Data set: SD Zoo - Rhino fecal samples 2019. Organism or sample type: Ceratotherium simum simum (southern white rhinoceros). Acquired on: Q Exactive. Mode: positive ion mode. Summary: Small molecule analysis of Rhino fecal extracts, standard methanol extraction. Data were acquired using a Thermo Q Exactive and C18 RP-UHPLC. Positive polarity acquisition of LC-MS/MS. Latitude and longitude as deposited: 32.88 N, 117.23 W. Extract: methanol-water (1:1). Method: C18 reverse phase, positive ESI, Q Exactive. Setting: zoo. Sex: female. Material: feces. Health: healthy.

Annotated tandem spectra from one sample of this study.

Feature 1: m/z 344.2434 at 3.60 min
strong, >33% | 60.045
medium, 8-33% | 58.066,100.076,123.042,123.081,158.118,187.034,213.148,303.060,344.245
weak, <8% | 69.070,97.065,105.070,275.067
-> Ion formula C18H34NO5+; adduct and structure open. Confidence 0.93.
Peaks: 58.066 C3H8N+; 60.045 C2H6NO+; 69.070 C5H9+; 97.065 C6H9O+; 100.076 C5H10NO+; 105.070 C8H9+; 123.081 C8H11O+; 158.118 C8H16NO2+ loss of C10H18O3; 213.148 C12H21O3+ loss of C6H13NO2; 344.245 precursor

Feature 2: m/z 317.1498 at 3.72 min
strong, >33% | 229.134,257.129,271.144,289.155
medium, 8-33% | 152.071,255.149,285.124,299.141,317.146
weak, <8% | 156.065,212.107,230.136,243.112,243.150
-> C17H21N2O4+; most likely C17H20N2O4 as [M+H]+. No structure assigned. Likely class: Tetrapyrroles and derivatives. Confidence 0.85.
Ranked candidates for C17H20N2O4 [M+H]+: CCC1=C(C)C(=O)NC1=Cc1[nH]c(C=O)c(CCC(=O)O)c1C (in silico): 11%; CCC1=C(C)C(=Cc2[nH]c(C=O)c(CCC(=O)O)c2C)NC1=O (in silico): 5%; not listed: 84%
Peaks: 152.071 C8H10NO2+ loss of C9H11NO2; 212.107 C14H14NO+ loss of C3H7NO3; 229.134 C14H17N2O+ loss of C3H4O3; 243.112 C14H15N2O2+ loss of C3H6O2; 243.150 C15H19N2O+ loss of C2H2O3; 255.149 C16H19N2O+ loss of CH2O3; 257.129 C15H17N2O2+ loss of C2H4O2; 271.144 C16H19N2O2+ loss of CH2O2; 285.124 C16H17N2O3+ loss of CH4O; 289.155 C16H21N2O3+ loss of CO

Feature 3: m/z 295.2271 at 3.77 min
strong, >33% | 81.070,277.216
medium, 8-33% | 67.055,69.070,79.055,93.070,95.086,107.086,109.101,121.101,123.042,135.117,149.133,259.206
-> Ion formula C18H31O3+; adduct and structure open. Confidence 1.00.
Peaks: 67.055 C5H7+; 69.070 C5H9+; 79.055 C6H7+; 81.070 C6H9+; 93.070 C7H9+; 95.086 C7H11+; 107.086 C8H11+ loss of C10H20O3; 109.101 C8H13+ loss of C10H18O3; 121.101 C9H13+ loss of C9H18O3; 135.117 C10H15+ loss of C8H16O3; 149.133 C11H17+ loss of C7H14O3; 259.206 C18H27O+ loss of 2 H2O; 277.216 C18H29O2+ loss of H2O

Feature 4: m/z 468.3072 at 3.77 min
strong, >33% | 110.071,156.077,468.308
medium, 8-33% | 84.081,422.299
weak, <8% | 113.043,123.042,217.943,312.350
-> C24H42N3O6+; most likely C24H41N3O6 as [M+H]+. No structure assigned. Likely class: Carboxylic acids and derivatives. Confidence 0.93.
Peaks: 84.081 C5H10N+; 110.071 C5H8N3+; 156.077 C6H10N3O2+; 468.308 precursor

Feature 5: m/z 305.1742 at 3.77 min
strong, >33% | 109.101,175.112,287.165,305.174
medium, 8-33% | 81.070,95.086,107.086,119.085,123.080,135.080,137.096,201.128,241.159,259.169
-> Tentative composition C18H25O4+. Confidence 0.89.
Peaks: 81.070 C6H9+; 95.086 C7H11+; 107.086 C8H11+ loss of C10H14O4; 109.101 C8H13+ loss of C10H12O4; 119.085 C9H11+ loss of C9H14O4; 123.080 C8H11O+ loss of C10H14O3; 135.080 C9H11O+ loss of C9H14O3; 137.096 C9H13O+ loss of C9H12O3; 175.112 C12H15O+ loss of C6H10O3; 201.128 C14H17O+ loss of C4H8O3; 241.159 C17H21O+ loss of CH2O2 + H2O; 259.169 C17H23O2+ loss of CH2O2; 287.165 C18H23O3+ loss of H2O; 305.174 precursor

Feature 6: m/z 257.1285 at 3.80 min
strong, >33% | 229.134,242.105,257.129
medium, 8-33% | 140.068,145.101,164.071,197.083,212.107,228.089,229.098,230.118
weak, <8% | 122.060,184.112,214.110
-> Ion formula C15H17N2O2+; adduct and structure open. Confidence 1.00.
Peaks: 122.060 C7H8NO+ loss of C8H9NO; 145.101 C11H13+ loss of C4H4N2O2; 164.071 C9H10NO2+ loss of C6H7N; 184.112 C13H14N+ loss of C2H3NO2; 197.083 C13H11NO+•; 212.107 C14H14NO+ loss of CH3NO; 214.110 C13H14N2O+•; 228.089 C13H12N2O2+•; 229.098 C13H13N2O2+ loss of C2H4; 229.134 C14H17N2O+ loss of CO; 230.118 C14H16NO2+ loss of HCN; 242.105 C14H14N2O2+•; 257.129 precursor

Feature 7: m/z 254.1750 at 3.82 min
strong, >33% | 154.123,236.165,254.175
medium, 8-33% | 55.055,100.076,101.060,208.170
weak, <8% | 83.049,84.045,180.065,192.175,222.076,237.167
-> C14H24NO3+; most likely C14H23NO3 as [M+H]+. No structure assigned. Confidence 0.82.
Peaks: 55.055 C4H7+ loss of C10H17NO3; 83.049 C5H7O+ loss of C9H17NO2; 84.045 C4H6NO+ loss of C10H18O2; 100.076 C5H10NO+ loss of C9H14O2; 101.060 C5H9O2+ loss of C9H15NO; 154.123 C9H16NO+ loss of C5H8O2; 192.175 C13H22N+ loss of CH2O3; 208.170 C13H22NO+ loss of CH2O2; 236.165 C14H22NO2+ loss of H2O; 254.175 precursor

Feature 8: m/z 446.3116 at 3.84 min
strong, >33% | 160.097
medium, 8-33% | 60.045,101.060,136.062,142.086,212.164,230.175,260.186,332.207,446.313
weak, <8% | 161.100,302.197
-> Tentative composition C23H44NO7+. Confidence 0.54.
Ranked candidates for C23H43NO7 [M+H]+: CCC1CCC(C)C(OC2C(C)CC(C)C(OC3OCC(C)(O)C(NC)C3O)C2O)O1: 33%; not listed: 67%
Peaks: 60.045 C2H6NO+; 101.060 C5H9O2+; 136.062 C4H10NO4+; 142.086 C7H12NO2+; 160.097 C7H14NO3+; 212.164 C12H22NO2+; 230.175 C12H24NO3+; 260.186 C13H26NO4+ loss of C10H18O3; 302.197 C15H28NO5+ loss of C8H16O2; 332.207 C16H30NO6+ loss of C7H14O; 446.313 precursor

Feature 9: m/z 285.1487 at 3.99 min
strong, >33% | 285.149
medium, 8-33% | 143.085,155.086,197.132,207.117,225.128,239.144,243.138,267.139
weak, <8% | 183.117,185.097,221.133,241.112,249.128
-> Ion formula C18H21O3+; adduct and structure open. Confidence 0.99.
Peaks: 143.085 C11H11+ loss of C7H10O3; 155.086 C12H11+ loss of C6H10O3; 183.117 C14H15+ loss of C4H6O3; 185.097 C13H13O+ loss of C5H8O2; 197.132 C15H17+ loss of C3H4O3; 207.117 C16H15+ loss of C2H6O3; 221.133 C17H17+ loss of CH2O2 + H2O; 225.128 C16H17O+ loss of C2H4O2; 239.144 C17H19O+ loss of CH2O2; 243.138 C16H19O2+ loss of C2H2O; 249.128 C18H17O+ loss of 2 H2O; 267.139 C18H19O2+ loss of H2O; 285.149 precursor

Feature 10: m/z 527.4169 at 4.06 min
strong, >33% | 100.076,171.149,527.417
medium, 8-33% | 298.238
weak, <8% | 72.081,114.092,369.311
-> C28H55N4O5+ fits the precursor and fragments; [M+H]+ of C28H54N4O5. Structure not assigned.
Peaks: 72.081 C4H10N+; 100.076 C5H10NO+; 114.092 C6H12NO+; 171.149 C9H19N2O+; 298.238 C17H32NO3+; 369.311 C21H41N2O3+ loss of C7H14N2O2; 527.417 precursor

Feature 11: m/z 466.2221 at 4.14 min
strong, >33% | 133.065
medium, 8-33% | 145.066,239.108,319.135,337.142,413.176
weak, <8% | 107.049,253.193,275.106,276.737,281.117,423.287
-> C27H32NO6+; most likely C27H28O6 as [M+NH4]+. No structure assigned. Confidence 0.96.
Peaks: 107.049 C7H7O+; 133.065 C9H9O+; 145.066 C10H9O+; 239.108 C16H15O2+; 275.106 C19H15O2+ loss of C8H17NO4; 281.117 C18H17O3+ loss of C9H15NO3; 413.176 C27H25O4+ loss of 2 H2O + NH3

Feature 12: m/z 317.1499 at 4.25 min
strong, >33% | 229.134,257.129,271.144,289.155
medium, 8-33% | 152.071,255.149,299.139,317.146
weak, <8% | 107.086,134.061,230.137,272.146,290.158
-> C17H21N2O4+; most likely C17H20N2O4 as [M+H]+. No structure assigned. Likely class: Tetrapyrroles and derivatives. Confidence 0.86.
Ranked candidates for C17H20N2O4 [M+H]+: CCC1=C(C)C(=O)NC1=Cc1[nH]c(C=O)c(CCC(=O)O)c1C (in silico): 11%; CCC1=C(C)C(=Cc2[nH]c(C=O)c(CCC(=O)O)c2C)NC1=O (in silico): 5%; not listed: 84%
Peaks: 107.086 C8H11+; 134.061 C8H8NO+ loss of C9H13NO3; 152.071 C8H10NO2+ loss of C9H11NO2; 229.134 C14H17N2O+ loss of C3H4O3; 255.149 C16H19N2O+ loss of CH2O3; 257.129 C15H17N2O2+ loss of C2H4O2; 271.144 C16H19N2O2+ loss of CH2O2; 289.155 C16H21N2O3+ loss of CO; 299.139 C17H19N2O3+ loss of H2O; 317.146 precursor

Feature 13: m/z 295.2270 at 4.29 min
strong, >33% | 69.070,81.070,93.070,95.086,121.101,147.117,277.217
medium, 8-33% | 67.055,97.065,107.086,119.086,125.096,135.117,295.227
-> Ion formula C18H31O3+; adduct and structure open. Confidence 1.00.
Peaks: 67.055 C5H7+; 69.070 C5H9+; 81.070 C6H9+; 93.070 C7H9+; 95.086 C7H11+; 97.065 C6H9O+ loss of C12H22O2; 107.086 C8H11+ loss of C10H20O3; 119.086 C9H11+ loss of C9H20O3; 121.101 C9H13+ loss of C9H18O3; 125.096 C8H13O+ loss of C10H18O2; 135.117 C10H15+ loss of C8H16O3; 147.117 C11H15+ loss of C7H16O3; 277.217 C18H29O2+ loss of H2O; 295.227 precursor

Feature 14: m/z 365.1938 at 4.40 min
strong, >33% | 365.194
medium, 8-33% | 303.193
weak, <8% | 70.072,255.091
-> Ion formula C18H30NaO6+; adduct and structure open. Confidence 0.92.
Peaks: 303.193 C17H28NaO3+ loss of CH2O3; 365.194 precursor

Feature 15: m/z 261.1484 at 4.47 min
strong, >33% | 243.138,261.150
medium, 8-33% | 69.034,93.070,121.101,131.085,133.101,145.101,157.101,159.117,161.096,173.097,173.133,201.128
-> Ion formula C16H21O3+; adduct and structure open. Confidence 1.00.
Peaks: 69.034 C4H5O+ loss of C12H16O2; 93.070 C7H9+ loss of C9H12O3; 121.101 C9H13+ loss of C7H8O3; 131.085 C10H11+ loss of C6H10O3; 133.101 C10H13+ loss of C6H8O3; 145.101 C11H13+ loss of C5H8O3; 157.101 C12H13+ loss of C4H8O3; 159.117 C12H15+ loss of C4H6O3; 161.096 C11H13O+ loss of C5H8O2; 173.097 C12H13O+ loss of C4H8O2; 173.133 C13H17+ loss of C3H4O3; 201.128 C14H17O+ loss of C2H4O2; 243.138 C16H19O2+ loss of H2O; 261.150 precursor

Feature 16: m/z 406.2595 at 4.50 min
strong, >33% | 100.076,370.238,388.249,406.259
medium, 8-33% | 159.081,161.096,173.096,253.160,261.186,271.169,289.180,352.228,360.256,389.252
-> Ion formula C23H36NO5+; adduct and structure open. Confidence 0.99.
Peaks: 100.076 C5H10NO+; 159.081 C11H11O+; 161.096 C11H13O+; 173.096 C12H13O+; 261.186 C17H25O2+ loss of C6H11NO3; 271.169 C18H23O2+ loss of C5H13NO3; 289.180 C18H25O3+ loss of C5H11NO2; 352.228 C23H30NO2+ loss of 3 H2O; 370.238 C23H32NO3+ loss of 2 H2O; 388.249 C23H34NO4+ loss of H2O; 406.259 precursor

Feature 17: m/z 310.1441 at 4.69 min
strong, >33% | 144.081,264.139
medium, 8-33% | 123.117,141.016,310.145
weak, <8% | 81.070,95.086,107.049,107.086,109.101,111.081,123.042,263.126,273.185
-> C19H20NO3+; most likely C19H19NO3 as [M+H]+. No structure assigned. Likely class: Indoles and derivatives. Confidence 0.95.
Peaks: 81.070 C6H9+; 95.086 C7H11+; 107.049 C7H7O+; 107.086 C8H11+; 109.101 C8H13+; 111.081 C7H11O+ loss of C12H9NO2; 123.117 C9H15+ loss of C10H5NO3; 144.081 C10H10N+ loss of C9H10O3; 264.139 C18H18NO+ loss of CH2O2; 310.145 precursor

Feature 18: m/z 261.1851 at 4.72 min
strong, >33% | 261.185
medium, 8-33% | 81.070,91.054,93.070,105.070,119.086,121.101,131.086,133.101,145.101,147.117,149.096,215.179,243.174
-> Ion formula C17H25O2+; adduct and structure open. Confidence 1.00.
Peaks: 81.070 C6H9+ loss of C11H16O2; 91.054 C7H7+ loss of C10H18O2; 93.070 C7H9+ loss of C10H16O2; 105.070 C8H9+ loss of C9H16O2; 119.086 C9H11+ loss of C8H14O2; 121.101 C9H13+ loss of C8H12O2; 131.086 C10H11+ loss of C7H14O2; 133.101 C10H13+ loss of C7H12O2; 145.101 C11H13+ loss of C6H12O2; 147.117 C11H15+ loss of C6H10O2; 149.096 C10H13O+ loss of C7H12O; 215.179 C16H23+ loss of CH2O2; 243.174 C17H23O+ loss of H2O; 261.185 precursor

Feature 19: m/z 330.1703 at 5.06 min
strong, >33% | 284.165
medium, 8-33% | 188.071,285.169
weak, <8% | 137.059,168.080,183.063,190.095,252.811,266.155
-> C19H24NO4+; most likely C19H23NO4 as [M+H]+. No structure assigned. Confidence 0.94.
Ranked candidates for C19H23NO4 [M+H]+: O=C(O)C(CC1CCCCC1)N1CC(Oc2ccccc2)=CC1=O: 13%; not listed: 87%
Peaks: 137.059 C8H9O2+ loss of C11H15NO2; 188.071 C11H10NO2+ loss of C8H14O2; 266.155 C18H20NO+ loss of CH2O2 + H2O; 284.165 C18H22NO2+ loss of CH2O2

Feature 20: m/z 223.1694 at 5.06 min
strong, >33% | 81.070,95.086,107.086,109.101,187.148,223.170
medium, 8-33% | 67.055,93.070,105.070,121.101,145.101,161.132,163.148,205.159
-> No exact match. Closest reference: 5-hydroxyculmorin, CC1(C)C(O)CCC2(C)C3C(O)CC2(C)C(O)C31 ([M+H-H2O]+ 237.1849), shifted by -14.0157 (-CH2). Ion formula C14H23O2+. The formula is firmer than the structure.
Peaks: 67.055 C5H7+ loss of C9H16O2; 81.070 C6H9+ loss of C8H14O2; 93.070 C7H9+ loss of C7H14O2; 95.086 C7H11+ loss of C7H12O2; 105.070 C8H9+ loss of C6H14O2; 107.086 C8H11+ loss of C6H12O2; 109.101 C8H13+ loss of C6H10O2; 121.101 C9H13+ loss of C5H10O2; 145.101 C11H13+ loss of C3H10O2; 161.132 C12H17+ loss of C2H6O2; 163.148 C12H19+ loss of C2H4O2; 187.148 C14H19+ loss of 2 H2O; 205.159 C14H21O+ loss of H2O; 223.170 precursor

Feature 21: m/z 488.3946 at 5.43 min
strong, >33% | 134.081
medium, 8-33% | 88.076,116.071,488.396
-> Tentative composition C27H54NO6+. Confidence 0.68.
Peaks: 88.076 C4H10NO+; 116.071 C5H10NO2+; 134.081 C5H12NO3+; 488.396 precursor

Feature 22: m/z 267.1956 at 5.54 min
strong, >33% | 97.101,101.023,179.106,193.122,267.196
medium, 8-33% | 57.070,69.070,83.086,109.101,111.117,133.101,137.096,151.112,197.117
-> Ion formula C16H27O3+; adduct and structure open. Confidence 1.00.
Peaks: 57.070 C4H9+; 69.070 C5H9+ loss of C11H18O3; 83.086 C6H11+ loss of C10H16O3; 97.101 C7H13+ loss of C9H14O3; 101.023 C4H5O3+ loss of C12H22; 109.101 C8H13+ loss of C8H14O3; 111.117 C8H15+ loss of C8H12O3; 133.101 C10H13+ loss of C6H14O3; 137.096 C9H13O+ loss of C7H14O2; 151.112 C10H15O+ loss of C6H12O2; 179.106 C11H15O2+ loss of C5H12O; 193.122 C12H17O2+ loss of C4H10O; 197.117 C11H17O3+ loss of C5H10; 267.196 precursor

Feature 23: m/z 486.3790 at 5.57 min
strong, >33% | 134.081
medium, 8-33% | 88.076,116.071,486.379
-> Formula only (level 4): ion C27H52NO6+; adduct uncertain.
Peaks: 88.076 C4H10NO+; 116.071 C5H10NO2+; 134.081 C5H12NO3+; 486.379 precursor

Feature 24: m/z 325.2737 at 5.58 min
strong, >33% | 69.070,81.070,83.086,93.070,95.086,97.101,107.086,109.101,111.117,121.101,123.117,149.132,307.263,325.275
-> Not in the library, but it fragments like FA 16:1 offset by +70.0419 = +C4H6O. Likely C20H36O3, observed as [M+H]+. The formula is firmer than the structure.
Peaks: 69.070 C5H9+; 81.070 C6H9+; 83.086 C6H11+; 93.070 C7H9+; 95.086 C7H11+; 97.101 C7H13+; 107.086 C8H11+; 109.101 C8H13+; 111.117 C8H15+; 121.101 C9H13+; 123.117 C9H15+; 149.132 C11H17+ loss of C9H20O3; 307.263 C20H35O2+ loss of H2O; 325.275 precursor

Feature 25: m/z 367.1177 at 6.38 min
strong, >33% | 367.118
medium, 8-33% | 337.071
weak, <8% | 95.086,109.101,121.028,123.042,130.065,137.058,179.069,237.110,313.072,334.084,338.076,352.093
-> C21H19O6+; most likely C21H18O6 as [M+H]+. No structure assigned. Confidence 0.95.
Peaks: 95.086 C7H11+; 121.028 C7H5O2+; 313.072 C17H13O6+ loss of C4H6; 334.084 C20H14O5+•; 337.071 C19H13O6+ loss of C2H6; 367.118 precursor

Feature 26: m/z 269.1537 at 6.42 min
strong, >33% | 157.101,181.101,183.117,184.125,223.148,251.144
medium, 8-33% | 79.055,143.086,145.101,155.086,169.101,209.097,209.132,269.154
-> Ion formula C18H21O2+; adduct and structure open. Confidence 0.98.
Peaks: 79.055 C6H7+ loss of C12H14O2; 143.086 C11H11+ loss of C7H10O2; 145.101 C11H13+ loss of C7H8O2; 155.086 C12H11+ loss of C6H10O2; 157.101 C12H13+ loss of C6H8O2; 169.101 C13H13+ loss of C5H8O2; 181.101 C14H13+ loss of C4H8O2; 183.117 C14H15+ loss of C4H6O2; 184.125 C14H16+•; 209.097 C15H13O+ loss of C3H8O; 209.132 C16H17+ loss of C2H4O2; 223.148 C17H19+ loss of CH2O2; 251.144 C18H19O+ loss of H2O; 269.154 precursor

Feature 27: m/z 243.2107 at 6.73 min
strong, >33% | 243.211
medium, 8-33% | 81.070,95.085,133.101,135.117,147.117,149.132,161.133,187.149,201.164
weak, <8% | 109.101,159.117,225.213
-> Ion formula C18H27+; adduct and structure open. Confidence 1.00.
Peaks: 81.070 C6H9+ loss of C12H18; 95.085 C7H11+ loss of C11H16; 109.101 C8H13+ loss of C10H14; 133.101 C10H13+ loss of C8H14; 135.117 C10H15+ loss of C8H12; 147.117 C11H15+ loss of C7H12; 149.132 C11H17+ loss of C7H10; 159.117 C12H15+ loss of C6H12; 161.133 C12H17+ loss of C6H10; 187.149 C14H19+ loss of C4H8; 201.164 C15H21+ loss of C3H6; 243.211 precursor

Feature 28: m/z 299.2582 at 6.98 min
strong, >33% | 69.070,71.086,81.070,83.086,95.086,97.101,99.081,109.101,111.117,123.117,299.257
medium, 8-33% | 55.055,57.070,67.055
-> Ion formula C18H35O3+; adduct and structure open. Confidence 1.00.
Peaks: 55.055 C4H7+; 57.070 C4H9+; 67.055 C5H7+; 69.070 C5H9+; 71.086 C5H11+; 81.070 C6H9+; 83.086 C6H11+; 95.086 C7H11+; 97.101 C7H13+; 99.081 C6H11O+; 109.101 C8H13+ loss of C10H22O3; 111.117 C8H15+ loss of C10H20O3; 123.117 C9H15+ loss of C9H20O3; 299.257 precursor

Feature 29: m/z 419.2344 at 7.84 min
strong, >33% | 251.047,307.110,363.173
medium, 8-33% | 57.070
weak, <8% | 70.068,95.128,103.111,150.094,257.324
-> Ion formula C24H36O4P+; adduct and structure open. Likely class: Organic phosphoric acids and derivatives. May be an in-source fragment. Confidence 0.99.
Peaks: 57.070 C4H9+; 251.047 C12H12O4P+ loss of C12H24; 307.110 C16H20O4P+ loss of C8H16; 363.173 C20H28O4P+ loss of C4H8
